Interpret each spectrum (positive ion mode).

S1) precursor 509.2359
pk 243.0472 28 = C8H12NaO7+
pk 245.0620 29 = C8H14NaO7+
pk 261.1821 36 = C15H26NaO2+
pk 271.0434 20
pk 287.0368 118 = C9H12NaO9+
pk 289.0525 165 = C9H14NaO9+
pk 405.2225 29
pk 423.2342 60 = C21H36NaO7+ loss of C3H2O3
pk 447.2340 176 = C23H36NaO7+ loss of CH2O3
pk 465.2453 363 = C23H38NaO8+ loss of CO2
pk 491.2240 649 = C24H36NaO9+ loss of H2O
pk 509.2343 1000 = C24H38NaO10+ (precursor)
Assignment: C24H38NaO10+; most likely C24H38O10 as [M+Na]+. No structure assigned. Confidence 0.99. Elutes at 6.1 min.

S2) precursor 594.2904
pk 85.0288 49 = C4H5O2+
pk 137.0595 1000 = C8H9O2+
pk 161.0595 243 = C10H9O2+
pk 175.0751 355 = C11H11O2+
pk 177.0904 53 = C11H13O2+
pk 187.0748 70 = C12H11O2+
pk 199.0753 35
pk 205.0851 48 = C12H13O3+
pk 217.0861 34
pk 279.1010 191 = C18H15O3+
pk 291.1009 105 = C19H15O3+
pk 311.1272 882 = C19H19O4+
pk 323.1273 354 = C20H19O4+
pk 341.1381 93 = C20H21O5+
Assignment: C30H44NO11+; most likely C30H40O11 as [M+NH4]+. No structure assigned. Likely class: 2-arylbenzofuran flavonoids. Confidence 0.98. Elutes at 6.6 min.
Possible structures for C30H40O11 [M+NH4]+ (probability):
- CCCCOCC=Cc1cc(OC)c2c(c1)C(CO)C(c1ccc(OC3OC(CO)C(O)C(O)C3O)c(OC)c1)O2 (in silico) 0.12
- other 0.88

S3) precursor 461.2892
pk 67.0549 131 = C5H7+
pk 81.0340 154 = C5H5O+
pk 81.0703 242 = C6H9+
pk 83.0859 165 = C6H11+
pk 93.0701 125 = C7H9+
pk 107.0856 138 = C8H11+
pk 133.1008 127 = C10H13+
pk 149.1322 202 = C11H17+
pk 175.1113 121 = C12H15O+
pk 193.1220 209 = C12H17O2+
pk 369.2410 188 = C24H33O3+ loss of C3H8O3
pk 387.2525 110 = C24H35O4+ loss of C3H6O2
pk 443.2769 204 = C27H39O5+ loss of H2O
pk 461.2886 1000 = C27H41O6+ (precursor)
Assignment: Tentative composition C27H41O6+. Confidence 0.81. Elutes at 6.2 min.

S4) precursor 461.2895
pk 67.0549 156 = C5H7+
pk 81.0339 270 = C5H5O+
pk 81.0704 161 = C6H9+
pk 83.0859 120 = C6H11+
pk 93.0702 133 = C7H9+
pk 95.0495 187 = C6H7O+
pk 107.0853 129 = C8H11+
pk 149.1324 206 = C11H17+
pk 157.1004 110 = C12H13+
pk 193.1227 233 = C12H17O2+
pk 369.2416 152 = C24H33O3+ loss of C3H8O3
pk 387.2499 121
pk 443.2775 186 = C27H39O5+ loss of H2O
pk 461.2886 1000 = C27H41O6+ (precursor)
Assignment: Tentative composition C27H41O6+. Confidence 0.81. Elutes at 6.3 min.

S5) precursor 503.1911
pk 85.0288 56 = C4H5O2+
pk 137.0595 1000 = C8H9O2+
pk 161.0594 208 = C10H9O2+
pk 175.0751 379 = C11H11O2+
pk 187.0751 154 = C12H11O2+
pk 199.0753 85 = C13H11O2+
pk 251.1061 123 = C17H15O2+
pk 279.1010 220 = C18H15O3+
pk 291.1008 142 = C19H15O3+
pk 292.1096 34
pk 295.1307 31
pk 311.1273 438 = C19H19O4+
pk 323.1271 249 = C20H19O4+
Assignment: Composition C26H31O10+; not identified further. Confidence 1.00. Elutes at 6.6 min.

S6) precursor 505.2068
pk 103.0543 33
pk 131.0491 1000 = C9H7O+
pk 161.0597 112 = C10H9O2+
pk 163.0752 589 = C10H11O2+
pk 505.2019 34 = C26H33O10+ (precursor)
Assignment: Composition C26H33O10+; not identified further. Confidence 0.96. Elutes at 6.4 min.

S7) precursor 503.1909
pk 137.0595 1000 = C8H9O2+
pk 161.0588 147 = C10H9O2+
pk 175.0752 441 = C11H11O2+
pk 187.0757 132 = C12H11O2+
pk 199.0748 95 = C13H11O2+
pk 279.1009 231 = C18H15O3+
pk 291.1013 166 = C19H15O3+
pk 299.0603 117
pk 311.1275 410 = C19H19O4+
pk 323.1274 264 = C20H19O4+
pk 334.1152 104
pk 334.1513 229
pk 431.4053 80
pk 459.3636 79
Assignment: Composition C26H31O10+; not identified further. Confidence 1.00. Elutes at 6.6 min.

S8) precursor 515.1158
pk 159.0051 45 = C7H4NaO3+
pk 321.0571 35
pk 363.0679 225 = C15H16NaO9+
pk 407.0577 1000 = C16H16NaO11+
pk 471.1256 37
pk 515.1154 329 = C23H24NaO12+ (precursor)
Assignment: C23H24NaO12+; most likely C23H24O12 as [M+Na]+. No structure assigned. Confidence 0.94. Elutes at 6.3 min.

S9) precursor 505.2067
pk 103.0545 36
pk 131.0490 1000 = C9H7O+
pk 161.0594 78 = C10H9O2+
pk 163.0751 734 = C10H11O2+
pk 334.0945 52
pk 334.1331 91
Assignment: Composition C26H33O10+; not identified further. Confidence 0.96. Elutes at 6.5 min.

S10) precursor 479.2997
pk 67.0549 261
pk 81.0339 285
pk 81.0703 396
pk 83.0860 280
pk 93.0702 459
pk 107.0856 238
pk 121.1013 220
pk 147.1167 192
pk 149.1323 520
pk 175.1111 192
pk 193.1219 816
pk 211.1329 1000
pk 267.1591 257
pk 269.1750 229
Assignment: No confident match or formula. Elutes at 6.2 min.

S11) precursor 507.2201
pk 81.0700 29 = C6H9+
pk 95.0860 27
pk 245.0647 23
pk 259.1665 99 = C15H24NaO2+
pk 287.0378 49 = C9H12NaO9+
pk 289.0523 60 = C9H14NaO9+
pk 334.1366 95
pk 383.8065 26
pk 421.2192 156 = C21H34NaO7+ loss of C3H2O3
pk 445.9055 24
pk 463.2296 705 = C23H36NaO8+ loss of CO2
pk 507.2189 1000 = C24H36NaO10+ (precursor)
Assignment: C24H36NaO10+; most likely C24H36O10 as [M+Na]+. No structure assigned. Likely class: Prenol lipids. Confidence 0.93. Elutes at 6.5 min.

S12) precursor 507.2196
pk 71.0861 38 = C5H11+
pk 149.1327 42 = C11H17+
pk 217.9017 40
pk 249.1145 39
pk 259.1661 136 = C15H24NaO2+
pk 287.0373 143 = C9H12NaO9+
pk 289.0528 191 = C9H14NaO9+
pk 334.1471 86
pk 334.1835 83
pk 421.2196 70 = C21H34NaO7+ loss of C3H2O3
pk 463.2286 475 = C23H36NaO8+ loss of CO2
pk 481.1363 41
pk 507.2191 1000 = C24H36NaO10+ (precursor)
Assignment: C24H36NaO10+; most likely C24H36O10 as [M+Na]+. No structure assigned. Confidence 0.93. Elutes at 6.6 min.

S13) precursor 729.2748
pk 153.0542 654 = C8H9O3+
pk 165.0472 76
pk 167.0699 282 = C9H11O3+
pk 175.0746 112 = C11H11O2+
pk 187.0748 101 = C12H11O2+
pk 279.0997 78
pk 307.0956 452 = C19H15O4+
pk 309.1099 97
pk 319.0974 128 = C20H15O4+
pk 323.1230 92
pk 339.1221 1000 = C20H19O5+
pk 341.1364 110
pk 351.1212 323 = C21H19O5+
pk 405.6610 86
Assignment: Composition C37H45O15+; not identified further. Confidence 0.92. Elutes at 6.6 min.

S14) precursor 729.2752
pk 153.0545 636 = C8H9O3+
pk 167.0696 182 = C9H11O3+
pk 175.0754 85 = C11H11O2+
pk 187.0757 81 = C12H11O2+
pk 216.0780 73
pk 229.0865 88 = C14H13O3+
pk 307.0969 417 = C19H15O4+
pk 319.0963 74 = C20H15O4+
pk 334.1231 94
pk 334.1645 180
pk 339.1224 1000 = C20H19O5+
pk 341.1380 136 = C20H21O5+
pk 351.1222 246 = C21H19O5+
pk 670.3287 91
Assignment: Composition C37H45O15+; not identified further. Confidence 0.92. Elutes at 6.6 min.

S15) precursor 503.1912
pk 85.0289 162 = C4H5O2+
pk 127.0389 71
pk 137.0595 1000 = C8H9O2+
pk 161.0594 164 = C10H9O2+
pk 163.0750 123 = C10H11O2+
pk 175.0751 553 = C11H11O2+
pk 187.0756 100 = C12H11O2+
pk 199.0749 176 = C13H11O2+
pk 251.1066 64 = C17H15O2+
pk 263.1061 72 = C18H15O2+
pk 279.1013 151 = C18H15O3+
pk 291.1009 236 = C19H15O3+
pk 311.1270 283 = C19H19O4+
pk 323.1267 438 = C20H19O4+
Assignment: Composition C26H31O10+; not identified further. Confidence 1.00. Elutes at 6.7 min.

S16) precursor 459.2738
pk 97.1013 79 = C7H13+
pk 117.0698 54 = C9H9+
pk 125.0959 80 = C8H13O+
pk 187.1478 72 = C14H19+
pk 189.1121 159 = C9H17O4+
pk 197.1314 60
pk 215.1429 386 = C15H19O+
pk 227.1272 188 = C12H19O4+
pk 349.2161 138 = C24H29O2+
pk 367.2263 289 = C24H31O3+ loss of C3H8O3
pk 385.2373 207 = C24H33O4+ loss of C3H6O2
pk 403.2487 59 = C24H35O5+ loss of C3H4O
pk 441.2621 443 = C27H37O5+ loss of H2O
pk 459.2731 1000 = C27H39O6+ (precursor)
Assignment: Tentative composition C27H39O6+. Confidence 0.84. Elutes at 6.3 min.

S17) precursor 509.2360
pk 70.0293 43
pk 83.9214 36
pk 287.0360 79 = C9H12NaO9+
pk 289.0510 223
pk 423.2325 61
pk 447.2359 122 = C23H36NaO7+ loss of CH2O3
pk 465.2452 360 = C23H38NaO8+ loss of CO2
pk 491.2251 319 = C24H36NaO9+ loss of H2O
pk 509.2342 1000 = C24H38NaO10+ (precursor)
Assignment: C24H38NaO10+; most likely C24H38O10 as [M+Na]+. No structure assigned. Confidence 0.98. Elutes at 6.1 min.

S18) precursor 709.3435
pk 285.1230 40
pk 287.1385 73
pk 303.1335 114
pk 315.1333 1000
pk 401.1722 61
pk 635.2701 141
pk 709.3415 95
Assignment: Not annotated. Elutes at 6.1 min.

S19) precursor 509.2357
pk 70.0293 31
pk 151.8184 35
pk 243.0485 36 = C8H12NaO7+
pk 245.0625 50 = C8H14NaO7+
pk 261.1819 52 = C15H26NaO2+
pk 287.0360 58 = C9H12NaO9+
pk 289.0519 166 = C9H14NaO9+
pk 363.3560 27
pk 423.2347 39 = C21H36NaO7+ loss of C3H2O3
pk 447.2341 98 = C23H36NaO7+ loss of CH2O3
pk 448.2846 28
pk 465.2439 408 = C23H38NaO8+ loss of CO2
pk 491.2251 325 = C24H36NaO9+ loss of H2O
pk 509.2341 1000 = C24H38NaO10+ (precursor)
Assignment: C24H38NaO10+; most likely C24H38O10 as [M+Na]+. No structure assigned. Confidence 0.97. Elutes at 6.1 min.

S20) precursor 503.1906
pk 85.0287 68 = C4H5O2+
pk 137.0595 1000 = C8H9O2+
pk 161.0594 232 = C10H9O2+
pk 175.0751 423 = C11H11O2+
pk 187.0750 118 = C12H11O2+
pk 199.0750 130 = C13H11O2+
pk 247.0754 38
pk 251.1061 135 = C17H15O2+
pk 279.1009 218 = C18H15O3+
pk 291.1007 149 = C19H15O3+
pk 292.1085 35
pk 311.1272 485 = C19H19O4+
pk 323.1270 247 = C20H19O4+
pk 334.1315 32
Assignment: Composition C26H31O10+; not identified further. Confidence 1.00. Elutes at 6.6 min.

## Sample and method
Sample origin: Acer saccharum
Instrument: Orbitrap Fusion
Material: leaf
Setting: botanical garden, adult live plants
Data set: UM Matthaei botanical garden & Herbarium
